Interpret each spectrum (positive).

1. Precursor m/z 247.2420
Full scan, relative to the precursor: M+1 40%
247.2421 999 C18H31+ (precursor)
135.1167 81 C10H15+
121.1011 78 C9H13+
149.1323 51 C11H17+ loss of C7H14
191.1790 42 C14H23+ loss of C4H8
163.1480 39 C12H19+ loss of C6H12
81.0698 26 C6H9+
177.1631 22 C13H21+ loss of C5H10
83.9032 22
127.8783 21
Interpretation: Composition C18H31+; not identified further. Elutes at 5.4 min. CE 23.

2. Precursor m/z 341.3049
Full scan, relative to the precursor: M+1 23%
71.0855 999 C5H11+
57.0699 958 C4H9+
287.2852 795
85.1011 486 C6H13+
269.2749 463
72.0889 438
97.1012 419 C7H13+
81.0698 413 C6H9+
95.0854 407 C7H11+
109.1011 376 C8H13+
96.0887 376
58.0732 370
57.0335 365 C3H5O+
286.2824 352
86.1044 340
83.0855 311 C6H11+
110.1045 265
98.1045 250
Interpretation: Composition C21H41O3+; not identified further. Elutes at 5.7 min. CE 23.
Possible structures for C21H40O3 [M+H]+ (probability): Glycidyl stearate, CCCCCCCCCCCCCCCCCC(=O)OCC1CO1 15%; none of these 85%

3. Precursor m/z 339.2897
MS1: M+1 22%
339.2894 999 C21H39O3+ (precursor)
265.2523 43 C18H33O+ loss of C3H6O2
81.0699 33 C6H9+
95.0857 24 C7H11+
121.1006 22 C9H13+
135.1167 22 C10H15+
83.0855 21 C6H11+
69.0699 19 C5H9+
57.0697 18 C4H9+
247.2414 18 C18H31+ loss of C3H8O3
97.1011 17 C7H13+
57.0335 17 C3H5O+
116.8815 14
155.0804 12
Interpretation: Composition C21H39O3+; not identified further. Likely class: Glycerolipids. Elutes at 5.3 min. CE 23.

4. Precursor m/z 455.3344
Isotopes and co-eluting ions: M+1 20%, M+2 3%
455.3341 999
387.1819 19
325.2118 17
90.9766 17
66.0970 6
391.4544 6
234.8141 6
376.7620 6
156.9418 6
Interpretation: No confident match or formula. Elutes at 5.5 min. CE 23.

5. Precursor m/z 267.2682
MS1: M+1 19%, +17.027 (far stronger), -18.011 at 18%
95.0855 999 C7H11+
57.0699 934 C4H9+
71.0855 809 C5H11+
81.0698 605 C6H9+
109.1011 576 C8H13+
85.1011 564 C6H13+
97.1011 545 C7H13+
267.2682 526 C18H35O+ (precursor)
83.0855 455 C6H11+
123.1167 322 C9H15+
111.1168 258 C8H15+
67.0542 231 C5H7+
69.0698 229 C5H9+
137.1324 165 C10H17+
55.0542 85 C4H7+
249.2576 78 C18H33+ loss of H2O
125.1325 58 C9H17+
85.0647 53 C5H9O+
Interpretation: Composition C18H35O+; not identified further. Elutes at 5.6 min. CE 23.

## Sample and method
Organism or sample type: Homo sapiens
Instrument: Thermo Orbitrap Exploris 240
Preparation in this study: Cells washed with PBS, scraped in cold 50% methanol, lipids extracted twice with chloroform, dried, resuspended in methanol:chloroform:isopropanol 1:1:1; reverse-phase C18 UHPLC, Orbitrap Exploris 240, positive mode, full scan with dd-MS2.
Treatment: mock infection
Time: 48 hours post infection
Strain: HFF-hTERT fibroblasts
Material: cultured fibroblast cells
This injection: infection status: Uninfected
Dataset: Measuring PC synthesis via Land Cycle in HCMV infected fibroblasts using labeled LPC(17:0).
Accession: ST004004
